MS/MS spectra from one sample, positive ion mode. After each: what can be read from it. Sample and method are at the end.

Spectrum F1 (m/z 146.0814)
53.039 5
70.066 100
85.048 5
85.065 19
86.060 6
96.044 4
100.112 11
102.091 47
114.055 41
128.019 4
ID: No annotation. Elutes at 1.3 min.

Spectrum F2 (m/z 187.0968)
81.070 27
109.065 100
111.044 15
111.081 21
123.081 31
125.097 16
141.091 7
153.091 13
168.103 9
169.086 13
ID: Composition C9H15O4+; not identified further. Confidence 0.99. Elutes at 2.1 min.
Assigned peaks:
- 169.086 C9H13O3+ (loss of H2O)
- 141.091 C8H13O2+ (loss of CH2O2)
- 125.097 C8H13O+ (loss of CH2O3)
- 111.081 C7H11O+ (loss of C2H4O3)
- 111.044 C6H7O2+ (loss of C3H8O2)
- 109.065 C7H9O+ (loss of C2H6O3)
- 81.070 C6H9+

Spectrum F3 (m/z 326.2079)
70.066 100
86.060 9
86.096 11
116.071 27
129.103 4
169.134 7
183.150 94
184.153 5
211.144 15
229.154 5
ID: Likely formula C16H27N3O4 ([M+H]+, ion C16H28N3O4+). Confidence 0.97. Elutes at 2.1 min.
Assigned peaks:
- 211.144 C11H19N2O2+
- 183.150 C10H19N2O+
- 169.134 C9H17N2O+
- 129.103 C6H13N2O+
- 116.071 C5H10NO2+
- 86.096 C5H12N+
- 86.060 C4H8NO+
- 70.066 C4H8N+
Candidates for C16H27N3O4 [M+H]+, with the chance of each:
- Pro-Leu-Pro, CC(C)CC(NC(=O)C1CCCN1)C(=O)N1CCCC1C(=O)O, p=21%
- Pro-Ile-Pro, CCC(C)C(NC(=O)C1CCCN1)C(=O)N1CCCC1C(=O)O, p=18%
- none of these, p=61%

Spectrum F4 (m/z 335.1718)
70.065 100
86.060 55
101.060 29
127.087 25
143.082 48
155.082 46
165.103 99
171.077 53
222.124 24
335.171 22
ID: Likely formula C16H22N4O4 ([M+H]+, ion C16H23N4O4+). Confidence 0.98. Elutes at 2.1 min.
Assigned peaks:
- 335.171 precursor
- 222.124 C11H16N3O2+
- 171.077 C7H11N2O3+
- 165.103 C9H13N2O+
- 155.082 C7H11N2O2+
- 143.082 C6H11N2O2+
- 127.087 C6H11N2O+
- 101.060 C5H9O2+
- 86.060 C4H8NO+
- 70.065 C4H8N+

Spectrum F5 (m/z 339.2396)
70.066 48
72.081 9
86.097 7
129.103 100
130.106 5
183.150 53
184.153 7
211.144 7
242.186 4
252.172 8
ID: Likely formula C17H30N4O3 ([M+H]+, ion C17H31N4O3+). Class: Carboxylic acids and derivatives. Confidence 0.96. Elutes at 2.2 min.
Assigned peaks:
- 252.172 C13H22N3O2+ (loss of C4H9NO)
- 242.186 C12H24N3O2+ (loss of C5H7NO)
- 183.150 C10H19N2O+
- 129.103 C6H13N2O+
- 86.097 C5H12N+
- 72.081 C4H10N+
- 70.066 C4H8N+

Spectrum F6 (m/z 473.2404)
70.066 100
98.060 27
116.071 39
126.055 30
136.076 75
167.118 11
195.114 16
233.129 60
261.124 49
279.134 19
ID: Likely formula C24H32N4O6 ([M+H]+, ion C24H33N4O6+). Class: Polypeptides. Confidence 1.00. Elutes at 2.2 min.
Assigned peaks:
- 279.134 C14H19N2O4+
- 261.124 C14H17N2O3+
- 233.129 C13H17N2O2+
- 195.114 C10H15N2O2+
- 167.118 C9H15N2O+
- 136.076 C8H10NO+
- 126.055 C6H8NO2+
- 116.071 C5H10NO2+
- 98.060 C5H8NO+
- 70.066 C4H8N+
Candidates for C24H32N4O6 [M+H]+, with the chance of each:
- O=C(O)C1CCCN1C(=O)C(Cc1ccc(O)cc1)NC(=O)C1CCCN1C(=O)C1CCCN1 (in silico), p=13%
- none of these, p=87%

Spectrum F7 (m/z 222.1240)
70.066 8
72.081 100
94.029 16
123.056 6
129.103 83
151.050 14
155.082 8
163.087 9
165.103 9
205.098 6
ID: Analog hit: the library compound | O=C(NCC(=O)N1CCCC1)Nc1ccc2ccccc2c1 | [M+H]+ | delta -76.0313 | -C6H4. 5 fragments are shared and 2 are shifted. So [M+H]+ of C11H15N3O2. The formula is firmer than the structure. Elutes at 2.2 min.
Assigned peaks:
- 155.082 C7H11N2O2+ (loss of C4H5N)
- 151.050 C7H7N2O2+ (loss of C4H9N)
- 129.103 C6H13N2O+ (loss of C5H3NO)
- 123.056 C6H7N2O+ (loss of C5H9NO)
- 72.081 C4H10N+
- 70.066 C4H8N+

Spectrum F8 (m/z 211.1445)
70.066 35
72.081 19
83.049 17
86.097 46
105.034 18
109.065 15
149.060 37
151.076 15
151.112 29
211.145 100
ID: Likely formula C11H18N2O2 ([M+H]+, ion C11H19N2O2+). Class: Carboxylic acids and derivatives. Confidence 0.97. Elutes at 2.5 min.
Assigned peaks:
- 211.145 precursor
- 151.112 C10H15O+ (loss of CH4N2O)
- 151.076 C9H11O2+ (loss of C2H8N2)
- 109.065 C7H9O+
- 105.034 C7H5O+
- 86.097 C5H12N+
- 83.049 C5H7O+
- 72.081 C4H10N+
- 70.066 C4H8N+

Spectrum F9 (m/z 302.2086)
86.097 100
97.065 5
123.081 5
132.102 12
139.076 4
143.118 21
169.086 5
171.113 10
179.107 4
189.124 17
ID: Likely formula C14H27N3O4 ([M+H]+, ion C14H28N3O4+). Confidence 0.95. Elutes at 2.6 min.
Assigned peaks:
- 189.124 C8H17N2O3+
- 179.107 C11H15O2+
- 171.113 C8H15N2O2+
- 169.086 C9H13O3+
- 143.118 C7H15N2O+
- 139.076 C8H11O2+
- 132.102 C6H14NO2+
- 97.065 C6H9O+
- 86.097 C5H12N+

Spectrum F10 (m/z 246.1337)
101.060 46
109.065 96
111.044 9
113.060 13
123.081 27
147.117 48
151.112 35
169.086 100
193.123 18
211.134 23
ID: Likely formula C11H16O5 ([M+NH4]+, ion C11H20NO5+). Confidence 0.99. Elutes at 2.7 min.
Assigned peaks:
- 169.086 C9H13O3+ (loss of C2H7NO2)
- 151.112 C10H15O+ (loss of CH5NO4)
- 113.060 C6H9O2+
- 111.044 C6H7O2+
- 109.065 C7H9O+
- 101.060 C5H9O2+

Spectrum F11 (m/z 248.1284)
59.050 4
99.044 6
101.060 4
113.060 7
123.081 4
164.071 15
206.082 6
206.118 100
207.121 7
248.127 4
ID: Likely formula C14H17NO3 ([M+H]+, ion C14H18NO3+). Confidence 0.92. Elutes at 2.7 min.
Assigned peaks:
- 248.127 precursor
- 206.118 C12H16NO2+ (loss of C2H2O)
- 206.082 C11H12NO3+ (loss of C3H6)
- 164.071 C9H10NO2+ (loss of C5H8O)
- 113.060 C6H9O2+
- 101.060 C5H9O2+
- 99.044 C5H7O2+
- 59.050 C3H7O+

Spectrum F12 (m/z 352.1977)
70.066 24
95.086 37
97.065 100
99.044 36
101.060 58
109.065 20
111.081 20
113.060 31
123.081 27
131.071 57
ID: Composition C15H30NO8+; not identified further. Confidence 0.95. Elutes at 2.7 min.
Assigned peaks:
- 131.071 C6H11O3+
- 113.060 C6H9O2+
- 111.081 C7H11O+
- 109.065 C7H9O+
- 101.060 C5H9O2+
- 99.044 C5H7O2+
- 97.065 C6H9O+
- 95.086 C7H11+

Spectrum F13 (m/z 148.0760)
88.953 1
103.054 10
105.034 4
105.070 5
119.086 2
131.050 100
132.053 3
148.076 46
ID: Composition C9H10NO+; not identified further. Confidence 1.00. Elutes at 2.8 min.
Assigned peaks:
- 148.076 precursor
- 131.050 C9H7O+ (loss of NH3)
- 105.070 C8H9+ (loss of HNCO)
- 105.034 C7H5O+ (loss of C2H5N)
- 103.054 C8H7+ (loss of CH3NO)

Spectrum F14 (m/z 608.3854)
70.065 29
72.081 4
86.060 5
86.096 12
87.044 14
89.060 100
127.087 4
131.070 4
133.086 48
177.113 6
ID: Composition C26H58NO14+; not identified further. Class: Organooxygen compounds. Confidence 1.00. Elutes at 2.8 min.
Assigned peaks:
- 177.113 C8H17O4+
- 133.086 C6H13O3+
- 131.070 C6H11O3+
- 89.060 C4H9O2+
- 87.044 C4H7O2+

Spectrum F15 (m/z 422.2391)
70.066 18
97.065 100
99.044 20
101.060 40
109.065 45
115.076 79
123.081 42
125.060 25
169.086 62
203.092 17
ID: Likely formula C19H32O9 ([M+NH4]+, ion C19H36NO9+). Confidence 0.97. Elutes at 2.9 min.
Assigned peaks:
- 203.092 C9H15O5+
- 169.086 C9H13O3+
- 125.060 C7H9O2+
- 115.076 C6H11O2+
- 109.065 C7H9O+
- 101.060 C5H9O2+
- 99.044 C5H7O2+
- 97.065 C6H9O+

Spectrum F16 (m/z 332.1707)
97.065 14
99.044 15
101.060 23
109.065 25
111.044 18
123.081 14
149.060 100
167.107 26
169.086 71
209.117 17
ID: Likely formula C15H22O7 ([M+NH4]+, ion C15H26NO7+). Confidence 0.97. Elutes at 3.1 min.
Assigned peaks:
- 209.117 C12H17O3+
- 169.086 C9H13O3+
- 167.107 C10H15O2+
- 149.060 C9H9O2+
- 111.044 C6H7O2+
- 109.065 C7H9O+
- 101.060 C5H9O2+
- 99.044 C5H7O2+
- 97.065 C6H9O+

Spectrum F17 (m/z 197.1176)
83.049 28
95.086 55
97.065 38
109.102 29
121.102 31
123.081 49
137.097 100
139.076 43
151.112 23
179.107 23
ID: Level 4: C11H17O3+. Elutes at 3.1 min.
Assigned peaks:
- 179.107 C11H15O2+ (loss of H2O)
- 151.112 C10H15O+ (loss of CH2O2)
- 139.076 C8H11O2+ (loss of C3H6O)
- 137.097 C9H13O+ (loss of C2H4O2)
- 121.102 C9H13+ (loss of C2H4O3)
- 109.102 C8H13+ (loss of C3H4O3)
- 97.065 C6H9O+
- 95.086 C7H11+
- 83.049 C5H7O+

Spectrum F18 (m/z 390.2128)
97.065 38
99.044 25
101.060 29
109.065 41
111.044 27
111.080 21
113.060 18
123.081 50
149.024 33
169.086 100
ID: Composition C18H32NO8+; not identified further. Confidence 0.91. Elutes at 3.2 min.
Assigned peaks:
- 169.086 C9H13O3+
- 149.024 C8H5O3+
- 113.060 C6H9O2+
- 111.080 C7H11O+
- 111.044 C6H7O2+
- 109.065 C7H9O+
- 101.060 C5H9O2+
- 99.044 C5H7O2+
- 97.065 C6H9O+

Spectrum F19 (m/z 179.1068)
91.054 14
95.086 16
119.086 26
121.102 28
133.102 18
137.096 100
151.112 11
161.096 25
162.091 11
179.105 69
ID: [M+H]+ of C11H14O2; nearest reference C=CCc1cc(OC)c(O)cc1C, or a close isomer. Elutes at 3.2 min.
Assigned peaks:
- 161.096 C11H13O+ (loss of H2O)
- 151.112 C10H15O+ (loss of CO)
- 137.096 C9H13O+ (loss of C2H2O)
- 133.102 C10H13+ (loss of CH2O2)
- 121.102 C9H13+ (loss of C2H2O2)
- 119.086 C9H11+ (loss of C2H4O2)
- 91.054 C7H7+ (loss of C4H8O2)

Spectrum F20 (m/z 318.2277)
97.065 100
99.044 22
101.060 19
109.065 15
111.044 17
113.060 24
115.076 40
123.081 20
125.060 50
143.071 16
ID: Composition C16H32NO5+; not identified further. Confidence 0.95. Elutes at 3.2 min.
Assigned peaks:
- 143.071 C7H11O3+
- 125.060 C7H9O2+
- 115.076 C6H11O2+
- 113.060 C6H9O2+
- 111.044 C6H7O2+
- 109.065 C7H9O+
- 101.060 C5H9O2+
- 99.044 C5H7O2+
- 97.065 C6H9O+

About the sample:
Sample origin: Homo sapiens
Instrument: Q Exactive
Method: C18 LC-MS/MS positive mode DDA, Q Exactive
Material: tooth crown (enamel and dentin)
Treatment: peroxymonosulfate bleaching
Study: phase 3 300 human teeth samples
